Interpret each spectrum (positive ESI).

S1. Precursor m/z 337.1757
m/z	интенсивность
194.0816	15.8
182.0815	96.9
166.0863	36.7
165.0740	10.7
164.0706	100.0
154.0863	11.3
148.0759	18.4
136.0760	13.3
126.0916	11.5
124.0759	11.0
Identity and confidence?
Ion C17H25N2O5+, likely [M+H]+ of C17H24N2O5; structure open. Estimated probability 0.81. It comes off at 176 s.
Peak assignments: 124.0759 C7H10NO+; 126.0916 C7H12NO+; 136.0760 C8H10NO+; 148.0759 C9H10NO+; 154.0863 C8H12NO2+; 164.0706 C9H10NO2+; 166.0863 C9H12NO2+; 182.0815 C9H12NO3+; 194.0816 C10H12NO3+

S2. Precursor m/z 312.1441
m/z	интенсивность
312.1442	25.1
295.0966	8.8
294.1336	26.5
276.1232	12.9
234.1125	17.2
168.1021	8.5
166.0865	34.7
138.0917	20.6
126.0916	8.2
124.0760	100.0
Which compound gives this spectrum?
Ion formula C15H22NO6+; adduct and structure open. Estimated probability 0.99. It comes off at 177 s.
Peak assignments: 124.0760 C7H10NO+; 126.0916 C7H12NO+; 138.0917 C8H12NO+; 166.0865 C9H12NO2+; 168.1021 C9H14NO2+; 234.1125 C13H16NO3+ (C2H6O3 lost); 276.1232 C15H18NO4+ (2 H2O lost); 294.1336 C15H20NO5+ (H2O lost); 312.1442 C15H22NO6+ (precursor)

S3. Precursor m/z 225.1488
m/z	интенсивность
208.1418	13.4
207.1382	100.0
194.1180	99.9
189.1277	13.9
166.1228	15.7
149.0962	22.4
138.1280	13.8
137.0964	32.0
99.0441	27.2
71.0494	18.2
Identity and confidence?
Ion C13H21O3+, likely [M+H]+ of C13H20O3; structure open. Estimated probability 0.91. It comes off at 179 s.
Peak assignments: 71.0494 C4H7O+; 99.0441 C5H7O2+; 137.0964 C9H13O+ (C4H8O2 lost); 149.0962 C10H13O+ (C3H8O2 lost); 189.1277 C13H17O+ (2 H2O lost); 207.1382 C13H19O2+ (H2O lost)

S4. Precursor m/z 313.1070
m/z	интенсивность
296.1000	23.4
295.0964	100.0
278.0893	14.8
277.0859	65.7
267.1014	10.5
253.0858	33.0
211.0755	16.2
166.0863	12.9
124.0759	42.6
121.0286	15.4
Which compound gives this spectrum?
Ion C18H17O5+, likely [M+H]+ of C18H16O5; structure open. Estimated probability 0.94. It comes off at 180 s.
Peak assignments: 121.0286 C7H5O2+; 211.0755 C14H11O2+; 253.0858 C16H13O3+ (C2H4O2 lost); 267.1014 C17H15O3+ (CH2O2 lost); 277.0859 C18H13O3+ (2 H2O lost); 295.0964 C18H15O4+ (H2O lost)

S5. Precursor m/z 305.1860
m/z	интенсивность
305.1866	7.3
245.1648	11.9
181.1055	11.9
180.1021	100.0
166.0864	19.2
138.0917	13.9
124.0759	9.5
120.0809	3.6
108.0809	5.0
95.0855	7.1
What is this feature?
Ion formula C17H25N2O3+; adduct and structure open. Estimated probability 0.98. It comes off at 181 s.
Peak assignments: 95.0855 C7H11+; 108.0809 C7H10N+; 124.0759 C7H10NO+; 138.0917 C8H12NO+; 166.0864 C9H12NO2+; 180.1021 C10H14NO2+; 245.1648 C15H21N2O+ (C2H4O2 lost); 305.1866 C17H25N2O3+ (precursor)

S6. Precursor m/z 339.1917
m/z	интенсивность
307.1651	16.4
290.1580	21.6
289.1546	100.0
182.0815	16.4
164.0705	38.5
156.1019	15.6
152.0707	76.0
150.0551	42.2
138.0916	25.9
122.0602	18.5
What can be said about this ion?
Best formula C17H26N2O5 as [M+H]+; not identified further. It comes off at 182 s.
Peak assignments: 122.0602 C7H8NO+; 138.0916 C8H12NO+; 150.0551 C8H8NO2+; 152.0707 C8H10NO2+; 156.1019 C8H14NO2+; 164.0705 C9H10NO2+; 182.0815 C9H12NO3+; 289.1546 C16H21N2O3+ (CH6O2 lost); 307.1651 C16H23N2O4+ (CH4O lost)

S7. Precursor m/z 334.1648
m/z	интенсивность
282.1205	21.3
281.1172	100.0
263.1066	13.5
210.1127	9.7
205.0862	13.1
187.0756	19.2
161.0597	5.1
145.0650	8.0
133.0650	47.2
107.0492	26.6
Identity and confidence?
Ion C18H24NO5+, likely [M+NH4]+ of C18H20O5; structure open. Estimated probability 0.96. It comes off at 183 s.
Peak assignments: 107.0492 C7H7O+; 133.0650 C9H9O+; 145.0650 C10H9O+; 161.0597 C10H9O2+; 187.0756 C12H11O2+; 205.0862 C12H13O3+; 210.1127 C11H16NO3+; 263.1066 C18H15O2+ (H9NO3 lost); 281.1172 C18H17O3+ (2 H2O + NH3 lost)

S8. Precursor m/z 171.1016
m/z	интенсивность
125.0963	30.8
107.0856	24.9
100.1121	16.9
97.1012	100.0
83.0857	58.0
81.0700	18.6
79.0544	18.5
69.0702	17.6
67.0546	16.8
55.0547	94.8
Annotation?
Ion formula C9H15O3+; adduct and structure open. Estimated probability 1.00. It comes off at 183 s.
Peak assignments: 55.0547 C4H7+; 67.0546 C5H7+; 69.0702 C5H9+; 79.0544 C6H7+ (C3H8O3 lost); 81.0700 C6H9+ (C3H6O3 lost); 83.0857 C6H11+ (C3H4O3 lost); 97.1012 C7H13+ (C2H2O3 lost); 107.0856 C8H11+ (CH2O2 + H2O lost); 125.0963 C8H13O+ (CH2O2 lost)

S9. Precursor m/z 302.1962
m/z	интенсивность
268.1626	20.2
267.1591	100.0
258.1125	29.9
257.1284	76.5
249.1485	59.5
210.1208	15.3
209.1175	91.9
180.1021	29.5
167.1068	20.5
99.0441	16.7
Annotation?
Ion C15H28NO5+, likely [M+NH4]+ of C15H24O5; structure open. Estimated probability 0.98. It comes off at 184 s.
Peak assignments: 99.0441 C5H7O2+; 167.1068 C10H15O2+; 209.1175 C12H17O3+ (C3H11NO2 lost); 249.1485 C15H21O3+ (2 H2O + NH3 lost); 267.1591 C15H23O4+ (H2O + NH3 lost)

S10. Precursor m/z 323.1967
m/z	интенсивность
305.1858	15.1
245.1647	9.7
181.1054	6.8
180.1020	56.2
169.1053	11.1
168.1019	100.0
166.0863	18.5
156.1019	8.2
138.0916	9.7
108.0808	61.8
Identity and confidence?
Best ion formula, uncertain: C17H27N2O4+. Estimated probability 0.64. It comes off at 184 s.
Peak assignments: 108.0808 C7H10N+; 138.0916 C8H12NO+; 156.1019 C8H14NO2+; 166.0863 C9H12NO2+; 168.1019 C9H14NO2+; 180.1020 C10H14NO2+; 245.1647 C15H21N2O+ (C2H6O3 lost); 305.1858 C17H25N2O3+ (H2O lost)

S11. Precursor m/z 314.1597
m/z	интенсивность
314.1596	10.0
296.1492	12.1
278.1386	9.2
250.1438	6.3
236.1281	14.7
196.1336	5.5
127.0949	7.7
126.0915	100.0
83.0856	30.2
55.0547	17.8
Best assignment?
Ion formula C15H24NO6+; adduct and structure open. Class: Carboxylic acids and derivatives. Estimated probability 0.97. It comes off at 185 s.
Peak assignments: 55.0547 C4H7+; 83.0856 C6H11+; 126.0915 C7H12NO+; 196.1336 C11H18NO2+; 236.1281 C13H18NO3+ (C2H6O3 lost); 250.1438 C14H20NO3+ (CH2O2 + H2O lost); 278.1386 C15H20NO4+ (2 H2O lost); 296.1492 C15H22NO5+ (H2O lost); 314.1596 C15H24NO6+ (precursor)

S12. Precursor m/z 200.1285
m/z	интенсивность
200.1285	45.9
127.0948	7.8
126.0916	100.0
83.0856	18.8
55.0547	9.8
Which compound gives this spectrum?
Ion C10H18NO3+, likely [M+H]+ of C10H17NO3; structure open. Estimated probability 0.96. It comes off at 186 s.
Peak assignments: 55.0547 C4H7+; 83.0856 C6H11+; 126.0916 C7H12NO+ (C3H6O2 lost); 200.1285 C10H18NO3+ (precursor)

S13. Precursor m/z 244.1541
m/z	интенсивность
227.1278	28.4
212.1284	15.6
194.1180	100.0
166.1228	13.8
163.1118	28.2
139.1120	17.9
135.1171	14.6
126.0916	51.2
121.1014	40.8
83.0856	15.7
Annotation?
Ion formula C12H22NO4+; adduct and structure open. Estimated probability 0.99. It comes off at 186 s.
Peak assignments: 83.0856 C6H11+; 121.1014 C9H13+; 126.0916 C7H12NO+; 135.1171 C10H15+; 139.1120 C9H15O+; 163.1118 C11H15O+ (CH7NO3 lost); 166.1228 C10H16NO+ (C2H6O3 lost); 194.1180 C11H16NO2+ (CH6O2 lost); 212.1284 C11H18NO3+ (CH4O lost); 227.1278 C12H19O4+ (NH3 lost)

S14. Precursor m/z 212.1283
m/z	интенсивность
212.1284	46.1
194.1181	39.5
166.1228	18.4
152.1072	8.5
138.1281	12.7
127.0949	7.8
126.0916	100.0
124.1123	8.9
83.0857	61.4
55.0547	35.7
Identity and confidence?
Ion formula C11H18NO3+; adduct and structure open. Estimated probability 1.00. It comes off at 188 s.
Peak assignments: 55.0547 C4H7+; 83.0857 C6H11+; 124.1123 C8H14N+ (C3H4O3 lost); 126.0916 C7H12NO+ (C4H6O2 lost); 138.1281 C9H16N+ (C2H2O3 lost); 152.1072 C9H14NO+ (C2H4O2 lost); 166.1228 C10H16NO+ (CH2O2 lost); 194.1181 C11H16NO2+ (H2O lost); 212.1284 C11H18NO3+ (precursor)

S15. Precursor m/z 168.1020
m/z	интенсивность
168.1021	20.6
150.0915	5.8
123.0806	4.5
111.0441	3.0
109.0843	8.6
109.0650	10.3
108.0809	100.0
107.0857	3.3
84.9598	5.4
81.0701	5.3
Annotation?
Ion C9H14NO2+, likely [M+H]+ of C9H13NO2; structure open. Estimated probability 0.91. It comes off at 188 s.
Peak assignments: 81.0701 C6H9+ (C3H5NO2 lost); 108.0809 C7H10N+ (C2H4O2 lost); 109.0650 C7H9O+ (C2H5NO lost); 123.0806 C8H11O+ (CH3NO lost); 150.0915 C9H12NO+ (H2O lost); 168.1021 C9H14NO2+ (precursor)

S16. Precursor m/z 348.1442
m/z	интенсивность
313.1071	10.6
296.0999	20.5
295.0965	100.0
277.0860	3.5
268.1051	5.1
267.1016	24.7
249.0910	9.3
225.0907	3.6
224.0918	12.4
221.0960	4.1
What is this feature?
Ion C18H22NO6+, likely [M+NH4]+ of C18H18O6; structure open. Estimated probability 0.97. It comes off at 190 s.
Peak assignments: 221.0960 C16H13O+; 224.0918 C11H14NO4+; 249.0910 C17H13O2+ (CH9NO4 lost); 267.1016 C17H15O3+ (CH7NO3 lost); 295.0965 C18H15O4+ (2 H2O + NH3 lost); 313.1071 C18H17O5+ (H2O + NH3 lost)

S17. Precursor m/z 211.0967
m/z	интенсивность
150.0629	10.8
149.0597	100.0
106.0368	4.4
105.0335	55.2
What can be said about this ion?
Ion C11H15O4+, likely [M+H]+ of C11H14O4; structure open. Class: Benzene and substituted derivatives. Estimated probability 1.00. It comes off at 190 s.
Candidates for C11H14O4 [M+H]+, with the chance of each: 54% 2-(2-Hydroxyethoxy)ethyl benzoate, O=C(OCCOCCO)c1ccccc1; 46% other
Peak assignments: 105.0335 C7H5O+; 149.0597 C9H9O2+ (C2H6O2 lost)

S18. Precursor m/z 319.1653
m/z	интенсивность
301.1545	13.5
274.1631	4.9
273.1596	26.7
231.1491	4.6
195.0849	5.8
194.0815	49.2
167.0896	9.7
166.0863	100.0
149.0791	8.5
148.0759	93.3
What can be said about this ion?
Ion C17H23N2O4+, likely [M+H]+ of C17H22N2O4; structure open. Estimated probability 0.96. It comes off at 191 s.
Peak assignments: 148.0759 C9H10NO+; 166.0863 C9H12NO2+; 194.0815 C10H12NO3+; 231.1491 C14H19N2O+ (C3H4O3 lost); 273.1596 C16H21N2O2+ (CH2O2 lost); 301.1545 C17H21N2O3+ (H2O lost)

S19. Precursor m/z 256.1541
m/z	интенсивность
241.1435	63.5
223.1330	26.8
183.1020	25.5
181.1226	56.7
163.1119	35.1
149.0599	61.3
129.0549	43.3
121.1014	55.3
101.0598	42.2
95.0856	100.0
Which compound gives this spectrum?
Best ion formula, uncertain: C13H22NO4+. Estimated probability 0.81. It comes off at 192 s.
Peak assignments: 95.0856 C7H11+; 101.0598 C5H9O2+; 121.1014 C9H13+; 129.0549 C6H9O3+; 163.1119 C11H15O+ (C2H7NO3 lost); 181.1226 C11H17O2+ (C2H5NO2 lost); 183.1020 C10H15O3+ (C3H7NO lost)

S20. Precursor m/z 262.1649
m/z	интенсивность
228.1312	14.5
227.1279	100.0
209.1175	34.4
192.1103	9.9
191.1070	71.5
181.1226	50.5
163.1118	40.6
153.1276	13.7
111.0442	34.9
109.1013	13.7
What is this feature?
Ion C12H24NO5+, likely [M+NH4]+ of C12H20O5; structure open. Estimated probability 0.99. It comes off at 194 s.
Candidates for C12H20O5 [M+NH4]+, with the chance of each: 30% 4-Oxododecanedioic acid, O=C(O)CCCCCCCC(=O)CCC(=O)O; 4% 6-Oxododecanedioic acid, O=C(O)CCCCCC(=O)CCCCC(=O)O; 66% other
Peak assignments: 109.1013 C8H13+; 111.0442 C6H7O2+; 153.1276 C10H17O+; 163.1118 C11H15O+ (CH9NO4 lost); 181.1226 C11H17O2+ (CH7NO3 lost); 191.1070 C12H15O2+ (H9NO3 lost); 209.1175 C12H17O3+ (2 H2O + NH3 lost); 227.1279 C12H19O4+ (H2O + NH3 lost)

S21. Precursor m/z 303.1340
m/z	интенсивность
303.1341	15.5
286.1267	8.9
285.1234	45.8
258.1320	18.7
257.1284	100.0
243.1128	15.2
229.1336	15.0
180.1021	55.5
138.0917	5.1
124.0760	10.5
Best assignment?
Ion formula C16H19N2O4+; adduct and structure open. Estimated probability 0.99. It comes off at 194 s.
Peak assignments: 124.0760 C7H10NO+; 138.0917 C8H12NO+; 180.1021 C10H14NO2+; 229.1336 C14H17N2O+ (C2H2O3 lost); 243.1128 C14H15N2O2+ (C2H4O2 lost); 257.1284 C15H17N2O2+ (CH2O2 lost); 285.1234 C16H17N2O3+ (H2O lost); 303.1341 C16H19N2O4+ (precursor)

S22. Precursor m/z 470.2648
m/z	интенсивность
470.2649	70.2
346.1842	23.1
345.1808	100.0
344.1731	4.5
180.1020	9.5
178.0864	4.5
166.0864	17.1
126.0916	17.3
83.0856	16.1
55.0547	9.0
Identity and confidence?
Ion formula C26H36N3O5+; adduct and structure open. Possibly formed in the source. Estimated probability 0.90. It comes off at 195 s.
Peak assignments: 55.0547 C4H7+; 83.0856 C6H11+; 126.0916 C7H12NO+; 166.0864 C9H12NO2+; 178.0864 C10H12NO2+; 180.1020 C10H14NO2+; 345.1808 C19H25N2O4+; 470.2649 C26H36N3O5+ (precursor)

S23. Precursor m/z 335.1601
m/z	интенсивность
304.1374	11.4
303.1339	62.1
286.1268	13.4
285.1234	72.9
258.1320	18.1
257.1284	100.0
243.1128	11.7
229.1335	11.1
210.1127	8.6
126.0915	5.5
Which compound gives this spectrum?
Ion C17H23N2O5+, likely [M+H]+ of C17H22N2O5; structure open. Estimated probability 0.99. It comes off at 196 s.
Peak assignments: 126.0915 C7H12NO+; 210.1127 C11H16NO3+; 229.1335 C14H17N2O+; 243.1128 C14H15N2O2+ (C3H8O3 lost); 257.1284 C15H17N2O2+ (C2H6O3 lost); 285.1234 C16H17N2O3+ (CH6O2 lost); 303.1339 C16H19N2O4+ (CH4O lost)

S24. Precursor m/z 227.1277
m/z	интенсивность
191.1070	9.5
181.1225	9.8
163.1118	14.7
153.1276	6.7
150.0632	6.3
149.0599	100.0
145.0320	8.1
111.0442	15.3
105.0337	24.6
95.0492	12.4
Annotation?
Ion formula C12H19O4+; adduct and structure open. Possibly formed in the source. Estimated probability 1.00. It comes off at 196 s.
Peak assignments: 95.0492 C6H7O+; 105.0337 C7H5O+; 111.0442 C6H7O2+; 149.0599 C9H9O2+ (C3H10O2 lost); 153.1276 C10H17O+ (C2H2O3 lost); 163.1118 C11H15O+ (CH2O2 + H2O lost); 181.1225 C11H17O2+ (CH2O2 lost); 191.1070 C12H15O2+ (2 H2O lost)

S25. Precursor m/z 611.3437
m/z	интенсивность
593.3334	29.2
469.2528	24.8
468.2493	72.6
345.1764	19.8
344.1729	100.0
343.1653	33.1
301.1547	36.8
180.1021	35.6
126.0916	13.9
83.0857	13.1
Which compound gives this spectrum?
Ion C33H47N4O7+, likely [M+H]+ of C33H46N4O7; structure open. Class: Tetrapyrroles and derivatives. Estimated probability 0.97. It comes off at 197 s.
Peak assignments: 83.0857 C6H11+; 126.0916 C7H12NO+; 180.1021 C10H14NO2+; 301.1547 C17H21N2O3+; 343.1653 C19H23N2O4+; 344.1729 C19H24N2O4+•; 468.2493 C26H34N3O5+; 593.3334 C33H45N4O6+ (H2O lost)

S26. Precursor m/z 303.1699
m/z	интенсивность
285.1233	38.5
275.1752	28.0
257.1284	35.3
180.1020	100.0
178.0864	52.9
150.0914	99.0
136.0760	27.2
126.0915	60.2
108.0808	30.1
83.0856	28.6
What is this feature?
Ion formula C17H23N2O3+; adduct and structure open. Estimated probability 0.99. It comes off at 198 s.
Peak assignments: 83.0856 C6H11+; 108.0808 C7H10N+; 126.0915 C7H12NO+; 136.0760 C8H10NO+; 150.0914 C9H12NO+; 178.0864 C10H12NO2+; 180.1020 C10H14NO2+; 257.1284 C15H17N2O2+ (C2H6O lost); 275.1752 C16H23N2O2+ (CO lost)

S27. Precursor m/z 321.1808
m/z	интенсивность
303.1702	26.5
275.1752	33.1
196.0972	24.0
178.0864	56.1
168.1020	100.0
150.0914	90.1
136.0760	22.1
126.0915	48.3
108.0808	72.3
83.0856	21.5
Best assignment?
Ion formula C17H25N2O4+; adduct and structure open. Estimated probability 1.00. It comes off at 199 s.
Peak assignments: 83.0856 C6H11+; 108.0808 C7H10N+; 126.0915 C7H12NO+; 136.0760 C8H10NO+; 150.0914 C9H12NO+; 168.1020 C9H14NO2+; 178.0864 C10H12NO2+; 196.0972 C10H14NO3+; 275.1752 C16H23N2O2+ (CH2O2 lost); 303.1702 C17H23N2O3+ (H2O lost)

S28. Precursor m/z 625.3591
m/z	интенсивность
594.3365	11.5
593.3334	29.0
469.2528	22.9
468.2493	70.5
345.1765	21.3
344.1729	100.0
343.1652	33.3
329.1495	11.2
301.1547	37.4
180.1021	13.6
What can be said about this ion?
Ion C34H49N4O7+, likely [M+H]+ of C34H48N4O7; structure open. Class: Tetrapyrroles and derivatives. Estimated probability 0.97. It comes off at 200 s.
Peak assignments: 180.1021 C10H14NO2+; 301.1547 C17H21N2O3+; 329.1495 C18H21N2O4+; 343.1652 C19H23N2O4+; 344.1729 C19H24N2O4+•; 468.2493 C26H34N3O5+; 593.3334 C33H45N4O6+ (CH4O lost)

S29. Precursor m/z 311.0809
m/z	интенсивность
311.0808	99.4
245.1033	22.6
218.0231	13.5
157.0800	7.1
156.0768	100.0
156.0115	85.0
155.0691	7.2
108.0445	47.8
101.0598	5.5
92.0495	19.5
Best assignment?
Level 2: Sulfadimethoxine | C12H14N4O4S | [M+H]+ | O(C)c1cc(NS(=O)(=O)c2ccc(N)cc2)nc(OC)n1 The isomer Sulfadoxine (COc1ncnc(NS(=O)(=O)c2ccc(N)cc2)c1OC) fits about as well. It comes off at 202 s.
Peak assignments: 92.0495 C6H6N+; 108.0445 C6H6NO+; 156.0115 C6H6NO2S+; 156.0768 C6H10N3O2+; 218.0231 C6H8N3O4S+ (C6H7N lost); 245.1033 C12H13N4O2+ (H2O2S lost); 311.0808 C12H15N4O4S+ (precursor)

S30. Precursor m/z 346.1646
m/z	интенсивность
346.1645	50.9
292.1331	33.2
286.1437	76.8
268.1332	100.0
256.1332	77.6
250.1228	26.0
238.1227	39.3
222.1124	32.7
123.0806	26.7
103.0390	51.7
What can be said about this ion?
Ion C19H24NO5+, likely [M+H]+ of C19H23NO5; structure open. Estimated probability 0.89. It comes off at 206 s.
Peak assignments: 103.0390 C4H7O3+; 123.0806 C8H11O+; 222.1124 C12H16NO3+; 238.1227 C16H16NO+; 250.1228 C17H16NO+ (C2H8O4 lost); 256.1332 C16H18NO2+ (C3H6O3 lost); 268.1332 C17H18NO2+ (C2H6O3 lost); 286.1437 C17H20NO3+ (C2H4O2 lost); 292.1331 C19H18NO2+ (3 H2O lost); 346.1645 C19H24NO5+ (precursor)

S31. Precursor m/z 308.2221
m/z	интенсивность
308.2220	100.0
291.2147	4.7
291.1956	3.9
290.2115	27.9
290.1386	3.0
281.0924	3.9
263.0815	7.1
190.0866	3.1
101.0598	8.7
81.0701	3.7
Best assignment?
Ion formula C18H30NO3+; adduct and structure open. Estimated probability 0.99. It comes off at 208 s.
Peak assignments: 81.0701 C6H9+; 101.0598 C5H9O2+; 290.2115 C18H28NO2+ (H2O lost); 291.1956 C18H27O3+ (NH3 lost); 308.2220 C18H30NO3+ (precursor)

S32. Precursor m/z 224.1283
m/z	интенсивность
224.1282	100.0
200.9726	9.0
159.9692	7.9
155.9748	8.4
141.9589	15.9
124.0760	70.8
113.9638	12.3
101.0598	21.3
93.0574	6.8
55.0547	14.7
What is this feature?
Ion formula C12H18NO3+; adduct and structure open. Estimated probability 0.99. It comes off at 209 s.
Peak assignments: 55.0547 C4H7+; 101.0598 C5H9O2+; 124.0760 C7H10NO+; 224.1282 C12H18NO3+ (precursor)

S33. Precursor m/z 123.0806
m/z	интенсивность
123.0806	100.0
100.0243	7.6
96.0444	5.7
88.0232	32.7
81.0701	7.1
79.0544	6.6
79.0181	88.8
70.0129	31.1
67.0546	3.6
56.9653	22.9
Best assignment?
Ion C8H11O+, likely [M+H]+ of C8H10O; structure open. Estimated probability 0.99. It comes off at 209 s.
Peak assignments: 67.0546 C5H7+ (C3H4O lost); 79.0181 C5H3O+ (C3H8 lost); 79.0544 C6H7+ (C2H4O lost); 81.0701 C6H9+ (C2H2O lost); 123.0806 C8H11O+ (precursor)

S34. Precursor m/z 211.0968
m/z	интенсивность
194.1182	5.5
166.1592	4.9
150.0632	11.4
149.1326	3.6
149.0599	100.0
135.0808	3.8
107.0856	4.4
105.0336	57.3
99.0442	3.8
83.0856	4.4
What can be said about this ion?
Ion C11H15O4+, likely [M+H]+ of C11H14O4; structure open. Estimated probability 0.95. It comes off at 211 s.
Candidates for C11H14O4 [M+H]+, with the chance of each: 52% 2-(2-Hydroxyethoxy)ethyl benzoate, O=C(OCCOCCO)c1ccccc1; 48% other
Peak assignments: 83.0856 C6H11+; 105.0336 C7H5O+; 107.0856 C8H11+; 149.0599 C9H9O2+ (C2H6O2 lost)

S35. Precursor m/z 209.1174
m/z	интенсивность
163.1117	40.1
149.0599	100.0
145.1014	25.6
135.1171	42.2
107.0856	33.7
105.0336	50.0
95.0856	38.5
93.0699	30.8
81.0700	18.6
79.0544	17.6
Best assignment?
Ion formula C12H17O3+; adduct and structure open. Estimated probability 1.00. It comes off at 213 s.
Peak assignments: 79.0544 C6H7+; 81.0700 C6H9+; 93.0699 C7H9+; 95.0856 C7H11+; 105.0336 C7H5O+; 107.0856 C8H11+; 135.1171 C10H15+ (C2H2O3 lost); 145.1014 C11H13+ (CH2O2 + H2O lost); 149.0599 C9H9O2+ (C3H8O lost); 163.1117 C11H15O+ (CH2O2 lost)

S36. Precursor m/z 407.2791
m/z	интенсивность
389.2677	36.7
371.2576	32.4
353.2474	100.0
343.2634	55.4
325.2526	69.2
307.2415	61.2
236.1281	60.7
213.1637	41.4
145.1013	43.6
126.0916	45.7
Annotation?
Ion C24H39O5+, likely [M+H]+ of C24H38O5; structure open. Estimated probability 0.96. It comes off at 214 s.
Candidates for C24H38O5 [M+H]+, with the chance of each: 14% 3-alpha-7-beta-12-keto, CC(CCC(=O)O)C1CCC2C3C(O)CC4CC(O)CCC4(C)C3CC(=O)C12C; 11% CC(CCC(=O)O)C1CCC2C3CCC4CC(O)CCC4(C)C3C(O)C(=O)C12C; 5% 3alpha,9alpha-Dihydroxy-11-oxo-5beta-cholan-24-oic Acid, CC(CCC(=O)O)C1CCC2C3CCC4CC(O)CCC4(C)C3(O)C(=O)CC12C; 3% CC(CCC(=O)O)C1CC(=O)C2C3CCC4CC(O)CCC4(C)C3CC(O)C12C; 67% other
Peak assignments: 145.1013 C11H13+; 213.1637 C16H21+; 307.2415 C23H31+; 325.2526 C23H33O+ (CH6O4 lost); 343.2634 C23H35O2+ (CH2O2 + H2O lost); 353.2474 C24H33O2+ (3 H2O lost); 371.2576 C24H35O3+ (2 H2O lost); 389.2677 C24H37O4+ (H2O lost)

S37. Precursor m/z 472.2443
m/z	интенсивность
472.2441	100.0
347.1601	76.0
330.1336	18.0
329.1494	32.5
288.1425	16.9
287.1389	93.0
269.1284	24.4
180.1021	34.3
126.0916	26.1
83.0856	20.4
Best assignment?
Ion C25H34N3O6+, likely [M+H]+ of C25H33N3O6; structure open. Estimated probability 0.92. It comes off at 215 s.
Peak assignments: 83.0856 C6H11+; 126.0916 C7H12NO+; 180.1021 C10H14NO2+; 269.1284 C16H17N2O2+; 287.1389 C16H19N2O3+; 329.1494 C18H21N2O4+; 330.1336 C18H20NO5+; 347.1601 C18H23N2O5+; 472.2441 C25H34N3O6+ (precursor)

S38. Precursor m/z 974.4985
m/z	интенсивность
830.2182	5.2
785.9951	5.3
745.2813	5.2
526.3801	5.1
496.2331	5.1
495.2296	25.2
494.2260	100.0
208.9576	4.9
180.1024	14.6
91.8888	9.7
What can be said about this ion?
No annotation. It comes off at 216 s.
